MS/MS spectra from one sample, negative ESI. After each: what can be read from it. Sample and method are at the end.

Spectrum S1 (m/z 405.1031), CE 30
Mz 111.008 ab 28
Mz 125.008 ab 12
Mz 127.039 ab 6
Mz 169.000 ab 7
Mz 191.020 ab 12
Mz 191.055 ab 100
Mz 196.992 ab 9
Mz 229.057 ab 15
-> The ion is C14H22NaO12-. This ion alone may not settle the call. Elutes at 43 s.
Fragment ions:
111.008: C5H3O3-
125.008: C2H5O6-
127.039: C6H7O3-
191.020: C6H7O7-
191.055: C7H11O6-
229.057: C6H13O9-

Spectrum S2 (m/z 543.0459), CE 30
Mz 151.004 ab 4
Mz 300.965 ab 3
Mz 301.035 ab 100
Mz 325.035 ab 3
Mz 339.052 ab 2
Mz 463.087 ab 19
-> C21H19O15S-; most likely C21H20O15S as [M-H]-. No structure assigned. Class: Flavonoids. Elutes at 209 s.
Fragment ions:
301.035: C15H9O7-
463.087: C21H19O12- (loss of SO3)

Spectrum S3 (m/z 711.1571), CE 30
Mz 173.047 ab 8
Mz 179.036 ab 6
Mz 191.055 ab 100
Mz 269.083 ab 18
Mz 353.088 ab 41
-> The ion is C34H31O17-. Elutes at 212 s.
Fragment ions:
191.055: C7H11O6-
353.088: C16H17O9-

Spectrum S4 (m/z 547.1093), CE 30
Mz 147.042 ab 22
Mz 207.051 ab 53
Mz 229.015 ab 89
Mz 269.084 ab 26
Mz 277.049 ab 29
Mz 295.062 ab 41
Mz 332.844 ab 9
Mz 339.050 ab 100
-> The ion is C25H23O14-. Elutes at 213 s.
Fragment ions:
207.051: C7H11O7-
277.049: C17H9O4-
295.062: C17H11O5-
339.050: C18H11O7-

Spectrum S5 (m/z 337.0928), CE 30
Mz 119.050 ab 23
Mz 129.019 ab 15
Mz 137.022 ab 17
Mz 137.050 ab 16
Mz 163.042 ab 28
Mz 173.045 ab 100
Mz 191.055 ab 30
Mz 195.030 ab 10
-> Level 3: C16H18O8 | [M-H]- | 4-P-Coumaroylquinic acid or isomer | OC1CC(O)(C(=O)O)CC(O)C1OC(=O)C=Cc1ccc(O)cc1. Belongs to Organooxygen compounds. Elutes at 214 s.
Fragment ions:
119.050: C8H7O-
173.045: C7H9O5-
191.055: C7H11O6-

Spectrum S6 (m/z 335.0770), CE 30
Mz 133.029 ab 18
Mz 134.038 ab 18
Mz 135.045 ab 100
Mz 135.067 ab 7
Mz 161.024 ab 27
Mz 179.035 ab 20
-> The ion is C16H15O8-. Class: Cinnamic acids and derivatives. Elutes at 216 s.
Fragment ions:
133.029: C8H5O2-
134.038: C8H6O2-•
135.045: C8H7O2-
161.024: C9H5O3-
179.035: C9H7O4-

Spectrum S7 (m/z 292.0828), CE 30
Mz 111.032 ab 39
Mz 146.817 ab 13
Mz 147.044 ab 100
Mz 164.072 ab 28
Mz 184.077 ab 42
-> C14H14NO6-; most likely C14H15NO6 as [M-H]-. No structure assigned. Class: Carboxylic acids and derivatives. Elutes at 217 s.
Chance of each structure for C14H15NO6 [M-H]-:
O=C(CCC(=O)C(=O)O)NC(Cc1ccccc1)C(=O)O (in silico) 9%
O=C(O)CCC(=O)C(=O)NC(Cc1ccccc1)C(=O)O (in silico) 7%
none of these 84%
Fragment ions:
111.032: C5H5NO2-•
147.044: C9H7O2-
164.072: C9H10NO2-
184.077: C12H10NO-

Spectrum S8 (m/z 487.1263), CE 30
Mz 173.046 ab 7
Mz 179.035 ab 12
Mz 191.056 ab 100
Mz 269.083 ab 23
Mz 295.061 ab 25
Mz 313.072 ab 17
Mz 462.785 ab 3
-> The ion is C24H23O11-. May be an in-source fragment. Elutes at 217 s.
Fragment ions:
173.046: C7H9O5-
179.035: C9H7O4-
191.056: C7H11O6-
269.083: C16H13O4-
295.061: C17H11O5-
313.072: C17H13O6-

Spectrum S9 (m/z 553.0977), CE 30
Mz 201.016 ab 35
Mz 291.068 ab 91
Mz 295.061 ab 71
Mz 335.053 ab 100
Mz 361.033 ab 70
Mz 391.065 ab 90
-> C25H22NaO13-; most likely C25H24O13 as [M+Na-2H]-. No structure assigned. This ion alone may not settle the call. Elutes at 219 s.
Fragment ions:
201.016: C9H6NaO4-
295.061: C17H11O5-
335.053: C17H12NaO6-

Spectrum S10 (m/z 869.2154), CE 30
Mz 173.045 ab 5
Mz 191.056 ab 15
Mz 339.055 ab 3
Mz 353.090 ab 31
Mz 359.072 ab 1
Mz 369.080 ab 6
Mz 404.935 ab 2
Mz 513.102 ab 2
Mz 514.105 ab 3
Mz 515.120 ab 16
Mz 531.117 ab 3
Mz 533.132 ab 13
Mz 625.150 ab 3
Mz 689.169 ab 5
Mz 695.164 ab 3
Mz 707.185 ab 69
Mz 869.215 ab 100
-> The ion is C41H41O21-. Elutes at 223 s.
Fragment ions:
173.045: C7H9O5-
191.056: C7H11O6-
369.080: C16H17O10-
515.120: C25H23O12-
625.150: C38H25O9-
707.185: C32H35O18-
869.215: C41H41O21- precursor

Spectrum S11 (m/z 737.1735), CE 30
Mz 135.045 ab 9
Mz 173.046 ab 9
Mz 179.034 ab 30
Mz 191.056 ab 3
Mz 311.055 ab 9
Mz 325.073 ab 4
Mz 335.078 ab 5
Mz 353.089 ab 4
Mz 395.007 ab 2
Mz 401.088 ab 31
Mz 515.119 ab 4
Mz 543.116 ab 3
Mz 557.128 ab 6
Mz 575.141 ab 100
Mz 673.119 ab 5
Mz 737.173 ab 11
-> C36H33O17-; most likely C36H34O17 as [M-H]-. No structure assigned. Elutes at 245 s.
Fragment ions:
135.045: C8H7O2-
173.046: C7H9O5-
179.034: C9H7O4-
311.055: C17H11O6-
335.078: C16H15O8-
401.088: C20H17O9-
557.128: C27H25O13-
575.141: C27H27O14-
673.119: C34H25O15- (loss of C2H8O2)
737.173: C36H33O17- precursor

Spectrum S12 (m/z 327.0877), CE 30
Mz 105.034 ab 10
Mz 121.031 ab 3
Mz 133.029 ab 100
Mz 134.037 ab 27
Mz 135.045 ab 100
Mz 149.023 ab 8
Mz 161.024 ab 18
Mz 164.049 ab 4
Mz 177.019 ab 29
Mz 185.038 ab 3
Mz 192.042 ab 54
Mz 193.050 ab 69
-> C18H15O6-; most likely C18H16O6 as [M-H]-. No structure assigned. Elutes at 252 s.
Chance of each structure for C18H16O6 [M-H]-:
COC(=O)C=Cc1ccc2c(c1)OCC(c1ccc(O)c(O)c1)O2 (in silico) 13%
COC(=O)C=Cc1cc(O)c2c(c1)CC(c1ccc(O)c(O)c1)O2 12%
none of these 75%
Fragment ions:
105.034: C7H5O-
133.029: C8H5O2-
134.037: C8H6O2-•
135.045: C8H7O2-
161.024: C9H5O3-
177.019: C9H5O4-
192.042: C10H8O4-•
193.050: C10H9O4-

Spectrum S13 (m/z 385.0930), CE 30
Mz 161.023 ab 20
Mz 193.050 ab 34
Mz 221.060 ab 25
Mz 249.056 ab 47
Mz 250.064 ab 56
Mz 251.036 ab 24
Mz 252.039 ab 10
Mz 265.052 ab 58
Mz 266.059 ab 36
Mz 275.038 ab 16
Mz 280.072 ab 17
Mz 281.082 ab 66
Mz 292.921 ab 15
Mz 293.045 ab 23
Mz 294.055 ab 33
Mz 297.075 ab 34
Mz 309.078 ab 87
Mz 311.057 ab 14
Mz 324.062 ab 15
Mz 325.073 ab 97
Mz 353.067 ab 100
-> The ion is C20H17O8-. Elutes at 253 s.
Fragment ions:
161.023: C9H5O3-
193.050: C10H9O4-
221.060: C15H9O2-
249.056: C16H9O3-
250.064: C16H10O3-•
266.059: C16H10O4-•
280.072: C17H12O4-•
281.082: C17H13O4-
293.045: C17H9O5- (loss of C3H8O3)
294.055: C17H10O5-•
297.075: C17H13O5- (loss of C3H4O3)
311.057: C17H11O6- (loss of C3H6O2)
324.062: C18H12O6-•
325.073: C18H13O6- (loss of C2H4O2)
353.067: C19H13O7- (loss of CH4O)

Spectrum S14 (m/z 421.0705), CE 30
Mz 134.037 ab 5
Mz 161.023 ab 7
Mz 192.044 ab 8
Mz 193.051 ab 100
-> The ion is C20H18ClO8-. This ion alone may not settle the call. Elutes at 270 s.
Fragment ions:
193.051: C10H9O4-

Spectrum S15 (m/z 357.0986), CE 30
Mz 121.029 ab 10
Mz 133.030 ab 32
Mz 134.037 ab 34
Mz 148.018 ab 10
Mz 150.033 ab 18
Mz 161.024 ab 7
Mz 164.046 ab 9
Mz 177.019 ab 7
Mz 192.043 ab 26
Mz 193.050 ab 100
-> C19H17O7-; most likely C19H18O7 as [M-H]-. No structure assigned. Elutes at 272 s.
Fragment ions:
121.029: C7H5O2-
133.030: C8H5O2-
134.037: C8H6O2-•
150.033: C8H6O3-•
161.024: C9H5O3-
177.019: C9H5O4-
192.043: C10H8O4-•
193.050: C10H9O4-

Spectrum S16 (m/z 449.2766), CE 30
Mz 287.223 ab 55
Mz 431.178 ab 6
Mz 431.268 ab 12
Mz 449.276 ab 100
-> C22H41O9-; most likely C22H42O9 as [M-H]-. No structure assigned. Elutes at 273 s.
Fragment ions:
287.223: C16H31O4-
449.276: C22H41O9- precursor

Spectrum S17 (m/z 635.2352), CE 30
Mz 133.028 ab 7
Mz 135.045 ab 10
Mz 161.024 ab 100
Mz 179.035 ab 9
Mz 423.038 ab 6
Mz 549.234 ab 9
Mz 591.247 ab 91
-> C31H39O14-; most likely C31H40O14 as [M-H]-. No structure assigned. Elutes at 279 s.
Fragment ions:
135.045: C8H7O2-
161.024: C9H5O3-
179.035: C9H7O4-
549.234: C28H37O11- (loss of C3H2O3)
591.247: C30H39O12- (loss of CO2)

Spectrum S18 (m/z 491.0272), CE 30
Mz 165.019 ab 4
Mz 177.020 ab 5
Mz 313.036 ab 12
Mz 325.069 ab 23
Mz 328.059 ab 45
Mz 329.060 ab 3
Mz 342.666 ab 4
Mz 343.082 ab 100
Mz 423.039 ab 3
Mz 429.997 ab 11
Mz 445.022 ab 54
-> The ion is C19H16NaO12S-. This ion alone may not settle the call. Elutes at 285 s.
Fragment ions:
325.069: C16H14NaO6-
328.059: C17H12O7-•
343.082: C18H15O7-
445.022: C18H14NaO10S- (loss of CH2O2)

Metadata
Organism or sample type: Ipomoea batatas
Instrument: Shimadzu LCMS-9030
Extract: 80% methanol
Material: leaves
Method: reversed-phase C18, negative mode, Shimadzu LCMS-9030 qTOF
Strain: Atacama
Sample metadata: number: 1; chromatography: Reversed phase; Shim pack Velox C18 (100 x 2.1 mm, 2.7 um)
Study: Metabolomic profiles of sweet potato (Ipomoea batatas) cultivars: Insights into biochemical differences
